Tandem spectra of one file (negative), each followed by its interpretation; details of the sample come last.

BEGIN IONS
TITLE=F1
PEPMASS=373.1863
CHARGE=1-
373.186 16 C18H29O8- precursor
117.128 13 C7H17O-
87.008 20 C3H3O3-
79.020 13 C5H3O-
59.014 100 C2H3O2-
END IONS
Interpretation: Composition C18H29O8-; not identified further. Retention 7.1 min. Energy setting: 30.

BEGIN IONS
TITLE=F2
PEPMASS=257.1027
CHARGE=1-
257.104 100 C12H17O6- precursor
239.095 41
213.112 35 C11H17O4- (loss of CO2)
208.246 34
153.093 74 C9H13O2- (loss of C3H4O4)
148.956 36
97.067 56 C6H9O- (loss of C6H8O5)
87.009 73 C3H3O3- (loss of C9H14O3)
59.014 55 C2H3O2- (loss of C10H14O4)
57.035 35 C3H5O-
53.025 41
END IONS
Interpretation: Composition C12H17O6-; not identified further. Retention 7.1 min. Energy setting: 30.

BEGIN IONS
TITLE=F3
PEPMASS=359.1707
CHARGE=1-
227.019 17
215.951 12
211.970 12
87.009 15 C3H3O3-
59.014 100 C2H3O2-
END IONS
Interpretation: Composition C17H27O8-; not identified further. Retention 7.1 min. Energy setting: 30.

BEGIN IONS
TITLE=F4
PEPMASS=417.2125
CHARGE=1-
357.191 10 C18H29O7- (loss of C2H4O2)
346.165 11
190.809 11
87.931 10
87.009 13 C3H3O3-
59.014 100 C2H3O2-
END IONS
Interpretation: Composition C20H33O9-; not identified further. Retention 7.1 min. Energy setting: 30.

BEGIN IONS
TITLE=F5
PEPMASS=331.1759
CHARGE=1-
331.177 10 C16H27O7- precursor
309.912 9
271.121 12
94.125 7
87.009 9 C3H3O3-
59.014 100 C2H3O2-
END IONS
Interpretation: Composition C16H27O7-; not identified further. Retention 7.1 min. Energy setting: 30.

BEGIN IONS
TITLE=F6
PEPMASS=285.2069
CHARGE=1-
285.208 100 C16H29O4- precursor
134.909 26
113.061 29 C6H9O2- (loss of C10H20O2)
111.002 31
87.009 50 C3H3O3- (loss of C13H26O)
59.014 99 C2H3O2-
END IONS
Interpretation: Composition C16H29O4-; not identified further. Retention 7.1 min. Energy setting: 30.

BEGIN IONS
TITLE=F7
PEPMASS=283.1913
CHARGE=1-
283.193 100 C16H27O4- precursor
239.168 26
193.909 25
99.045 42 C5H7O2- (loss of C11H20O2)
83.050 45 C5H7O-
57.943 24
END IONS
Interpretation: Composition C16H27O4-; not identified further. Retention 7.1 min. Energy setting: 30.

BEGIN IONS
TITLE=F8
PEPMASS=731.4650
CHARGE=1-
593.499 9
565.769 10
517.409 9
301.218 54 C20H29O2-
280.239 11
279.233 100 C18H31O2-
257.228 24 C19H29-
110.986 10 CH4O4P-
94.908 9
END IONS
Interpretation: Likely formula C42H69O8P ([M-H]-, ion C42H68O8P-). Likely class: Glycerophospholipids. Retention 7.1 min. Energy setting: 30.
Candidates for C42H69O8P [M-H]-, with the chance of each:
  CCC=CCC=CCC=CCC=CCC=CCCCC(=O)OC(COC(=O)CCCCCCCC=CCC=CCCCCC)COP(=O)(O)OC (46%)
  CCC=CCC=CCC=CCC=CCC=CCCCC(=O)OCC(COP(=O)(O)OC)OC(=O)CCCCCCCC=CCC=CCCCCC (in silico) (6%)
  other (48%)

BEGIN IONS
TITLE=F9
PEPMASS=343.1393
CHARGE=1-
265.249 20
228.833 20
87.009 23 C3H3O3-
59.014 100 C2H3O2-
57.035 21 C3H5O-
END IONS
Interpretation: Composition C16H23O8-; not identified further. Retention 7.1 min. Energy setting: 30.

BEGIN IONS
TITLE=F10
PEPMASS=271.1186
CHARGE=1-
271.119 100 C13H19O6- precursor
253.180 12
253.113 7
227.130 25 C12H19O4- (loss of CO2)
225.186 17
213.150 21
183.103 24 C10H15O3- (loss of C3H4O3)
173.046 8 C7H9O5- (loss of C6H10O)
155.071 7 C8H11O3- (loss of C5H8O3)
139.076 7 C8H11O2- (loss of C5H8O4)
113.061 8 C6H9O2- (loss of C7H10O4)
111.045 9 C6H7O2- (loss of C7H12O4)
99.045 11 C5H7O2- (loss of C8H12O4)
97.066 18 C6H9O- (loss of C7H10O5)
87.009 34 C3H3O3- (loss of C10H16O3)
73.029 18 C3H5O2- (loss of C10H14O4)
59.014 41 C2H3O2-
57.035 14 C3H5O-
END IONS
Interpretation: Composition C13H19O6-; not identified further. Retention 7.1 min. Energy setting: 30.

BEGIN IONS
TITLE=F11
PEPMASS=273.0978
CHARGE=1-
273.100 38 C12H17O7- precursor
250.135 16
228.276 17
213.077 76 C10H13O5- (loss of C2H4O2)
113.061 22 C6H9O2- (loss of C6H8O5)
87.009 53 C3H3O3- (loss of C9H14O4)
59.014 100 C2H3O2-
57.035 22 C3H5O-
56.900 16
END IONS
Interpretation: Composition C12H17O7-; not identified further. Retention 7.1 min. Energy setting: 30.

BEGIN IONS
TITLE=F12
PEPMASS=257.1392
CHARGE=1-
257.140 100 C13H21O5- precursor
155.072 30 C8H11O3- (loss of C5H10O2)
153.092 51 C9H13O2- (loss of C4H8O3)
97.103 21
87.009 42 C3H3O3- (loss of C10H18O2)
END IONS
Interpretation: Composition C13H21O5-; not identified further. Retention 7.1 min. Energy setting: 30.

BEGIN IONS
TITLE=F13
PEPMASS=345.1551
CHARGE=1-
327.145 13 C16H23O7- (loss of H2O)
204.775 13
135.822 14
113.061 17 C6H9O2-
109.132 16
99.045 15 C5H7O2-
87.009 14 C3H3O3-
59.014 100 C2H3O2-
58.887 12
57.035 17 C3H5O-
END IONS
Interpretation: Composition C16H25O8-; not identified further. Retention 7.1 min. Energy setting: 30.

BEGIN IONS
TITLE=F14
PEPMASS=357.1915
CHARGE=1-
357.190 77 C18H29O7- precursor
143.073 26
87.009 43 C3H3O3-
59.014 100 C2H3O2-
55.968 27
50.956 26
END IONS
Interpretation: Composition C18H29O7-; not identified further. Retention 7.1 min. Energy setting: 30.

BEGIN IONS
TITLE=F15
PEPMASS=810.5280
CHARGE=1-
737.488 18
736.493 36 C41H71NO8P- (loss of C3H6O2)
434.511 14
393.853 14
303.234 29 C20H31O2-
302.221 19
301.217 100 C20H29O2-
277.218 61 C18H29O2-
275.200 73
257.229 19
253.218 43 C16H29O2-
251.202 67 C16H27O2-
241.218 29 C15H29O2-
227.201 24 C14H27O2-
224.069 21 C7H15NO5P-
213.247 17
168.043 23 C4H11NO4P-
END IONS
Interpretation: PC 34:5, C42H74NO8P, [M+CH3COO]-; phosphatidylcholine by its class-specific fragments. Retention 7.1 min. Energy setting: 30.

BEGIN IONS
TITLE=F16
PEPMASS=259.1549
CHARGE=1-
259.155 53 C13H23O5- precursor
185.897 12
180.132 12
143.071 17 C7H11O3- (loss of C6H12O2)
113.061 25 C6H9O2- (loss of C7H14O3)
111.083 15
109.878 13
99.045 28 C5H7O2- (loss of C8H16O3)
87.008 100 C3H3O3- (loss of C10H20O2)
73.030 18 C3H5O2- (loss of C10H18O3)
59.014 77 C2H3O2-
57.035 14 C3H5O-
END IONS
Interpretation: Composition C13H23O5-; not identified further. Retention 7.1 min. Energy setting: 30.

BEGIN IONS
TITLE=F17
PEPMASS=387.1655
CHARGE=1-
379.890 13
218.891 14
87.009 16 C3H3O3-
59.014 100 C2H3O2-
END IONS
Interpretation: Composition C18H27O9-; not identified further. Retention 7.1 min. Energy setting: 30.

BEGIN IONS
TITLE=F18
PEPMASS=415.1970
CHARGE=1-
87.009 10 C3H3O3-
73.904 5
59.014 100 C2H3O2-
END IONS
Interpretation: Composition C20H31O9-; not identified further. Retention 7.1 min. Energy setting: 30.

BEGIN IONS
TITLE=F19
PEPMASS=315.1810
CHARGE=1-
315.183 21 C16H27O6- precursor
264.755 12
234.062 11
104.978 12
87.059 11
87.009 25 C3H3O3-
59.014 100 C2H3O2-
57.035 14 C3H5O-
END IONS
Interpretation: Composition C16H27O6-; not identified further. Retention 7.1 min. Energy setting: 30.

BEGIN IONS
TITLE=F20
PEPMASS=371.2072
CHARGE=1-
308.121 31
161.082 33 C7H13O4-
87.008 57 C3H3O3-
59.014 100 C2H3O2-
END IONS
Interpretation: Composition C19H31O7-; not identified further. Retention 7.1 min. Energy setting: 30.

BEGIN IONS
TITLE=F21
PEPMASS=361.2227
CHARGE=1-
163.854 21
101.026 24
73.030 23 C3H5O2-
59.014 100 C2H3O2-
57.034 29 C3H5O-
END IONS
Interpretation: Composition C18H33O7-; not identified further. Retention 7.1 min. Energy setting: 30.

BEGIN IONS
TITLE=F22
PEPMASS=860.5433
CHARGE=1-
787.512 3
786.508 24 C45H73NO8P- (loss of C3H6O2)
502.294 10 C25H45NO7P-
303.233 2
302.221 5
301.217 100 C20H29O2-
278.221 4
277.217 72 C18H29O2-
257.227 20 C19H29-
224.069 5 C7H15NO5P-
203.181 3
168.043 7 C4H11NO4P-
END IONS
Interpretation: [M+CH3COO]- of PC 18:3_20:5, C46H76NO8P (rule-based lipid annotation). Retention 7.1 min. Energy setting: 30.

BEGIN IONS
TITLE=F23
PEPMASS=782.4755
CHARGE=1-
387.220 5
318.730 5
302.219 6
301.217 100 C20H29O2-
257.227 23 C19H29-
150.974 5
140.011 8 C2H7NO4P-
120.081 5 C8H10N-
97.960 5
END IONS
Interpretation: Level 3: PE 20:5_20:5 | C45H70NO8P | [M-H]-. Retention 7.1 min. Energy setting: 30.

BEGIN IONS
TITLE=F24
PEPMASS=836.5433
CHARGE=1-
763.504 4
762.509 20 C43H73NO8P- (loss of C3H6O2)
502.295 4 C25H45NO7P-
303.233 36 C20H31O2-
301.218 4
279.233 7 C18H31O2-
278.222 6
277.256 3
277.217 100 C18H29O2-
277.178 3
275.199 3
265.218 2
251.201 29 C16H27O2-
224.070 2
168.044 4
END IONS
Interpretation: PC 18:3_18:3, C44H76NO8P, [M+CH3COO]-; phosphatidylcholine by its class-specific fragments. Retention 7.1 min. Energy setting: 30.

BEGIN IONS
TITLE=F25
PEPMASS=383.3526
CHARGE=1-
383.353 100 C24H47O3- precursor
337.348 13 C23H45O- (loss of CH2O2)
59.014 6 C2H3O2-
58.018 4
END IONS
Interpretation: Composition C24H47O3-; not identified further. Likely class: Fatty Acyls. Retention 7.1 min. Energy setting: 30.

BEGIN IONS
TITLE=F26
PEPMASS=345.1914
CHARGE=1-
291.031 12
273.159 14
113.060 25 C6H9O2-
87.009 17 C3H3O3-
62.004 12
59.014 100 C2H3O2-
END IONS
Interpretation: Composition C17H29O7-; not identified further. Retention 7.1 min. Energy setting: 30.

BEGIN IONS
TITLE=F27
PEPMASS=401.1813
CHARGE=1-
87.008 16 C3H3O3-
59.014 100 C2H3O2-
57.035 16 C3H5O-
53.078 15
END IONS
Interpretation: Composition C19H29O9-; not identified further. Retention 7.1 min. Energy setting: 30.

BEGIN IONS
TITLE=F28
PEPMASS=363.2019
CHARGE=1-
292.188 34
64.900 28
59.014 100 C2H3O2-
57.035 30 C3H5O-
END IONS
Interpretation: Composition C17H31O8-; not identified further. Retention 7.1 min. Energy setting: 30.

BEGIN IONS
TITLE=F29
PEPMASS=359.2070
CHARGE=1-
198.146 13
195.153 13
107.135 15
99.046 13 C5H7O2-
97.999 15
87.009 14 C3H3O3-
59.014 100 C2H3O2-
END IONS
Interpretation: Composition C18H31O7-; not identified further. Retention 7.1 min. Energy setting: 30.

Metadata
Organism: Caenorhabditis elegans
Mass spectrometer: Thermo Orbitrap ID-X Tribrid
Run details: genotype: wild type; medium: NGM plates with OP50, 51 mM NaCl; material: whole worms (day 1 adults); method: negative mode lipidomics, C18; time: day 1 adult; chromatography: Reversed phase; Thermo Accucore Vanquish C18+ UHPLC (100 x 2.1mm, 1.5um)
Dataset: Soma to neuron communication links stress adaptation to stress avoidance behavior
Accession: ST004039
